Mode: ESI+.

Scan(spectrumId="F1", chargeState="1+", precursor=642.6028, peak_list=[(56.0502, 4, "C3H6N+"), (57.0705, 21, "C4H9+"), (59.0498, 5, "C3H7O+"), (60.0450, 59, "C2H6NO+"), (67.0547, 4), (69.0706, 7, "C5H9+"), (71.0861, 6, "C5H11+"), (74.0970, 100, "C4H12N+"), (75.1003, 5), (81.0704, 7, "C6H9+"), (83.0859, 6, "C6H11+"), (85.1013, 5, "C6H13+"), (86.0604, 7, "C4H8NO+"), (89.0601, 25), (93.0703, 5, "C7H9+"), (95.0856, 8, "C7H11+"), (97.1015, 4, "C7H13+"), (98.9844, 10), (107.0860, 3), (109.1014, 5, "C8H13+"), (121.1015, 5), (133.0857, 9), (194.9271, 10), (217.2494, 8), (236.2375, 5, "C16H30N+"), (238.2526, 4), (250.2528, 15, "C17H32N+"), (251.2321, 5), (254.2474, 10, "C16H32NO+"), (268.2633, 26, "C17H34NO+"), (269.2674, 6), (272.2581, 4), (286.2737, 8, "C17H36NO2+"), (606.5784, 4), (624.5927, 10, "C39H78NO4+ loss of H2O"), (625.5939, 5)])
Call: [M+H]+ of Cer 39:0;O4, C39H79NO5. Estimated probability 0.91. Observed at 659 s.

Scan(spectrumId="F2", chargeState="1+", precursor=642.6027, peak_list=[(55.0549, 3), (56.0501, 4), (57.0705, 16, "C4H9+"), (59.0498, 3), (60.0451, 49, "C2H6NO+"), (67.0550, 4), (69.0705, 5, "C5H9+"), (71.0861, 4), (74.0970, 100, "C4H12N+"), (75.1003, 5), (81.0704, 6, "C6H9+"), (83.0860, 4, "C6H11+"), (85.1017, 3), (86.0605, 6, "C4H8NO+"), (89.0601, 10), (93.0703, 3), (95.0859, 5, "C7H11+"), (97.1016, 3), (107.0860, 3), (109.1014, 3), (121.1012, 4), (133.0859, 5), (191.1798, 4), (236.2373, 4, "C16H30N+"), (238.2528, 3), (250.2526, 12, "C17H32N+"), (251.2371, 3), (254.2479, 7, "C16H32NO+"), (256.2642, 2), (268.2634, 21, "C17H34NO+"), (269.2671, 4), (272.2582, 2), (286.2739, 6, "C17H36NO2+"), (606.5835, 2), (624.5914, 8), (625.5954, 4)])
Call: [M+H]+ of Cer 39:0;O4, C39H79NO5. Estimated probability 0.91. Observed at 665 s.

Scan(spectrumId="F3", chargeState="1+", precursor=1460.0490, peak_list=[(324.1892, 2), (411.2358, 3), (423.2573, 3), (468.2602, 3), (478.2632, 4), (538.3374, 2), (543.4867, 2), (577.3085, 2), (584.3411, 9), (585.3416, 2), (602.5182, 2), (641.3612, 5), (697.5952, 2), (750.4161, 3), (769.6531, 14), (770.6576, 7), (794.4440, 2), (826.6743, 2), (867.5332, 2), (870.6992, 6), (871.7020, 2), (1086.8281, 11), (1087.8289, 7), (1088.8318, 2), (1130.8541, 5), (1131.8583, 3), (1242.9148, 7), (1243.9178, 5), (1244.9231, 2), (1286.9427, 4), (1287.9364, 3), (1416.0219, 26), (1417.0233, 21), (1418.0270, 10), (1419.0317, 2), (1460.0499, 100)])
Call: No annotation. Observed at 669 s.

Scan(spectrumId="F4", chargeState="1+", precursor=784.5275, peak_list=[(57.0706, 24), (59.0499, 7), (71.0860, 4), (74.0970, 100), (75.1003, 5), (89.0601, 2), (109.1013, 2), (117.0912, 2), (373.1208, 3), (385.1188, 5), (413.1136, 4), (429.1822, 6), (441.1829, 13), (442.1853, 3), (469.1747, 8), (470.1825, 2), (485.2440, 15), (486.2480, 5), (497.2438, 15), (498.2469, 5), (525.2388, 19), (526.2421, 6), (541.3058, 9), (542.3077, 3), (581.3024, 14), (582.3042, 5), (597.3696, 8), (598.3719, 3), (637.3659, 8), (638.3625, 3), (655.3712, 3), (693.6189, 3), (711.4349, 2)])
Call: No annotation. Observed at 656 s.

Scan(spectrumId="F5", chargeState="1+", precursor=298.3467, peak_list=[(57.0706, 4, "C4H9+"), (71.0860, 2, "C5H11+"), (72.0812, 1, "C4H10N+"), (74.0970, 17, "C4H12N+"), (75.1001, 1), (85.1014, 1, "C6H13+"), (95.0858, 1), (107.0854, 1), (123.1166, 1), (133.1013, 1), (145.1009, 1), (155.0855, 1), (187.1118, 1), (197.1330, 1), (211.1475, 1), (253.1944, 1), (298.3466, 100, "C20H44N+ (precursor)")])
Call: Ion formula C20H44N+; adduct and structure open. Likely class: Organonitrogen compounds. Estimated probability 1.00. Observed at 660 s.

Scan(spectrumId="F6", chargeState="1+", precursor=182.1903, peak_list=[(55.0549, 6, "C4H7+"), (62.0183, 1), (70.0657, 1, "C4H8N+"), (83.0860, 20, "C6H11+ loss of C6H13N"), (100.1124, 19, "C6H14N+ loss of C6H10"), (101.1158, 1), (113.9639, 1), (114.9563, 2), (115.9641, 1), (116.9720, 2), (117.9804, 2), (126.1277, 1, "C8H16N+ loss of C4H8"), (128.1433, 3, "C8H18N+ loss of C4H6"), (132.9664, 1), (136.0050, 1), (182.1903, 100, "C12H24N+ (precursor)")])
Call: Ion formula C12H24N+; adduct and structure open. Likely class: Organonitrogen compounds. Estimated probability 1.00. Observed at 661 s.

Scan(spectrumId="F7", chargeState="1+", precursor=438.3787, peak_list=[(55.0549, 4), (57.0706, 16, "C4H9+"), (67.0549, 3), (68.9339, 3), (69.0704, 4, "C5H9+"), (71.0861, 5, "C5H11+"), (74.0970, 56), (81.0703, 6, "C6H9+"), (81.1055, 3), (83.0862, 4), (85.1014, 4), (87.0447, 4, "C4H7O2+"), (89.0602, 100), (90.0634, 3), (95.0859, 8, "C7H11+"), (107.0857, 3), (109.1017, 4), (133.0859, 48), (151.0966, 7, "C6H15O4+"), (174.0924, 3), (177.1120, 8), (195.1215, 5), (239.1482, 23), (367.3044, 14), (433.9251, 4)])
Call: Ion formula C23H52NO6+; adduct and structure open. Estimated probability 0.97. Observed at 663 s.

Scan(spectrumId="F8", chargeState="1+", precursor=182.1902, peak_list=[(55.0549, 7, "C4H7+"), (59.9755, 1), (70.0660, 1), (71.0009, 1), (72.9375, 1), (74.0205, 1), (79.1110, 1), (83.0860, 18, "C6H11+ loss of C6H13N"), (84.0892, 2), (100.1124, 22, "C6H14N+ loss of C6H10"), (101.1080, 2), (101.1156, 2), (113.9632, 2), (114.9564, 3), (115.9642, 2), (116.9719, 3), (117.9803, 5), (126.1284, 1, "C8H16N+ loss of C4H8"), (128.1433, 2, "C8H18N+ loss of C4H6"), (129.1055, 1), (132.9663, 2), (139.9873, 1), (143.0860, 1), (182.1903, 100, "C12H24N+ (precursor)")])
Call: Ion formula C12H24N+; adduct and structure open. Estimated probability 1.00. Observed at 655 s.

Scan(spectrumId="F9", chargeState="1+", precursor=342.2213, peak_list=[(57.0704, 1, "C4H9+"), (69.0704, 1, "C5H9+"), (73.0287, 1), (74.0970, 3, "C4H12N+"), (230.0961, 1, "C17H12N+"), (231.0993, 1), (243.1040, 16, "C18H13N+•"), (243.1326, 1), (244.1091, 4), (245.1143, 1), (256.1120, 1), (257.1230, 1), (342.2213, 100, "C25H28N+ (precursor)")])
Call: Ion formula C25H28N+; adduct and structure open. Estimated probability 0.98. Observed at 672 s.

Scan(spectrumId="F10", chargeState="1+", precursor=298.3466, peak_list=[(57.0706, 3, "C4H9+"), (71.0861, 2, "C5H11+"), (72.0815, 2, "C4H10N+"), (74.0970, 17, "C4H12N+"), (75.1002, 1), (85.1013, 1, "C6H13+"), (133.1009, 1), (145.1006, 1), (155.0860, 1), (211.1483, 1), (253.1952, 1), (298.3465, 100, "C20H44N+ (precursor)")])
Call: Ion formula C20H44N+; adduct and structure open. Estimated probability 1.00. Observed at 666 s.

Scan(spectrumId="F11", chargeState="1+", precursor=642.6028, peak_list=[(55.0549, 6, "C4H7+"), (56.0502, 6, "C3H6N+"), (57.0705, 20, "C4H9+"), (59.0499, 7, "C3H7O+"), (60.0450, 92, "C2H6NO+"), (67.0548, 9, "C5H7+"), (69.0705, 10, "C5H9+"), (71.0861, 6, "C5H11+"), (74.0970, 100, "C4H12N+"), (75.1003, 4), (81.0703, 11, "C6H9+"), (83.0860, 9, "C6H11+"), (86.0604, 10, "C4H8NO+"), (89.0602, 25), (93.0704, 8, "C7H9+"), (95.0861, 12, "C7H11+"), (97.1016, 6, "C7H13+"), (107.0857, 4), (109.1014, 7, "C8H13+"), (121.1014, 7), (133.0859, 11), (236.2375, 10, "C16H30N+"), (238.2528, 5, "C16H32N+"), (250.2527, 25, "C17H32N+"), (251.2360, 6), (254.2472, 13), (268.2633, 41, "C17H34NO+"), (269.2671, 10), (272.2587, 4, "C16H34NO2+"), (282.2797, 4, "C18H36NO+"), (286.2737, 16, "C17H36NO2+"), (287.2774, 4), (606.5781, 6), (607.5835, 4), (624.5897, 16), (625.5967, 12)])
Call: [M+H]+ of Cer 39:0;O4, C39H79NO5. Estimated probability 0.91. Observed at 671 s.

Scan(spectrumId="F12", chargeState="1+", precursor=482.4048, peak_list=[(57.0706, 9, "C4H9+"), (69.0701, 3), (71.0858, 4), (74.0970, 38), (81.0703, 3), (85.1016, 2), (87.0446, 3), (89.0602, 100), (90.0631, 5), (95.0856, 3), (109.1010, 2), (130.0864, 3), (133.0859, 48), (134.0889, 3), (177.1118, 14), (195.1222, 3), (283.1748, 12, "C12H27O7+"), (303.3221, 8), (409.3440, 2)])
Call: Ion formula C25H56NO7+; adduct and structure open. Estimated probability 0.95. Observed at 657 s.

Scan(spectrumId="F13", chargeState="1+", precursor=482.4049, peak_list=[(55.0548, 2), (57.0706, 12, "C4H9+"), (69.0703, 2), (71.0861, 4, "C5H11+"), (73.0651, 2), (74.0970, 35), (75.1001, 2), (81.0702, 2), (83.0859, 5, "C6H11+"), (85.1017, 3), (87.0443, 2), (89.0602, 100), (90.0632, 4), (95.0858, 5, "C7H11+"), (97.1012, 3), (109.1013, 5, "C8H13+"), (123.1165, 3), (133.0859, 45), (177.1118, 9), (239.1480, 3), (283.1753, 10, "C12H27O7+"), (303.3350, 4), (373.1897, 3), (409.3506, 12), (410.3487, 5), (429.2536, 4)])
Call: Ion formula C25H56NO7+; adduct and structure open. Likely class: Organooxygen compounds. Estimated probability 0.95. Observed at 669 s.

Scan(spectrumId="F14", chargeState="1+", precursor=182.1903, peak_list=[(55.0549, 7, "C4H7+"), (69.0704, 1), (70.0653, 1, "C4H8N+"), (83.0860, 20, "C6H11+ loss of C6H13N"), (84.0895, 1), (89.9471, 1), (92.9066, 1), (100.1124, 22, "C6H14N+ loss of C6H10"), (101.1078, 1), (101.1159, 2), (114.9566, 1), (116.9722, 1), (117.9796, 2), (128.1435, 3, "C8H18N+ loss of C4H6"), (147.9644, 1), (182.1903, 100, "C12H24N+ (precursor)")])
Call: Ion formula C12H24N+; adduct and structure open. Likely class: Organonitrogen compounds. Estimated probability 1.00. Observed at 667 s.

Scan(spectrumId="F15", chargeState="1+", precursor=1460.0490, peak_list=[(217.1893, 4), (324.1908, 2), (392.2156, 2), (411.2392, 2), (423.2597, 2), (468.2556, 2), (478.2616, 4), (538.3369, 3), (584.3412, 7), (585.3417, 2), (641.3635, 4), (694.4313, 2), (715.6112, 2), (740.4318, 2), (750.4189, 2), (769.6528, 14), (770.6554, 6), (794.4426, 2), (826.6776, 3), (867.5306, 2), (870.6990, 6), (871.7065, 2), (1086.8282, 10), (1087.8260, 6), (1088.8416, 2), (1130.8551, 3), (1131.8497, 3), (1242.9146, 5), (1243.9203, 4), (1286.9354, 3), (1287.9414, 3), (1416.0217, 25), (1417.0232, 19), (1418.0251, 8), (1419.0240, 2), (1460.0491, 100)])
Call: Not annotated. Observed at 657 s.

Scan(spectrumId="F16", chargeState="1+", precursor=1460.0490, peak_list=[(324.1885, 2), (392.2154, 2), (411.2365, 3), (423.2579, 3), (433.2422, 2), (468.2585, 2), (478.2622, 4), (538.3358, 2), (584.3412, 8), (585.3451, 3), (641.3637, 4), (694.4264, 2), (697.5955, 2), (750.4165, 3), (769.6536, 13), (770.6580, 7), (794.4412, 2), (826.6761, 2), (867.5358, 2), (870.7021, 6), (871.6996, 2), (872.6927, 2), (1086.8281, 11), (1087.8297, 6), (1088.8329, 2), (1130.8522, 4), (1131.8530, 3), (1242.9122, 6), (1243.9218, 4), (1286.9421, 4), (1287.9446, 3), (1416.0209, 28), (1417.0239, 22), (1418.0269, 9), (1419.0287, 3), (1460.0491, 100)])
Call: No confident match or formula. Observed at 663 s.

Scan(spectrumId="F17", chargeState="1+", precursor=438.3787, peak_list=[(57.0706, 16, "C4H9+"), (69.0705, 7, "C5H9+"), (71.0860, 7, "C5H11+"), (74.0970, 80), (81.0705, 5, "C6H9+"), (87.0445, 4), (89.0601, 100), (90.0633, 4), (95.0859, 6, "C7H11+"), (98.0599, 5), (107.0857, 5, "C8H11+"), (121.1012, 3), (123.1166, 4, "C9H15+"), (129.9877, 7), (133.0859, 53), (134.0890, 3), (135.8264, 3), (151.0959, 4, "C6H15O4+"), (177.1124, 8), (195.1213, 3), (239.1492, 25, "C10H23O6+"), (338.3360, 3), (367.3001, 8)])
Call: Ion formula C23H52NO6+; adduct and structure open. Likely class: Organooxygen compounds. Estimated probability 0.97. Observed at 671 s.

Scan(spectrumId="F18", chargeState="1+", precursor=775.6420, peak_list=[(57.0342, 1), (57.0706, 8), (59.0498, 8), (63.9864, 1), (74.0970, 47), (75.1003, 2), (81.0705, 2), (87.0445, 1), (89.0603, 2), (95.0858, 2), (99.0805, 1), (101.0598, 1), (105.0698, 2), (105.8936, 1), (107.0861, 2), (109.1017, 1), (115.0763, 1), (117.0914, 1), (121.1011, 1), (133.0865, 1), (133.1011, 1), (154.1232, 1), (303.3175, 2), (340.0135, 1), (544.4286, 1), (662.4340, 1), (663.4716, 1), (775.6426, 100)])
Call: Not annotated. Observed at 656 s.

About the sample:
Source given for the study: environmental samples
MS platform: Q Exactive HF
Preparation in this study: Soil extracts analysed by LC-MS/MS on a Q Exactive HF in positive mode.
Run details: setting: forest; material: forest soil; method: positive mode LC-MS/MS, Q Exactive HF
Study: Tuebingen Forest Soil Meta-Metabolome
MassIVE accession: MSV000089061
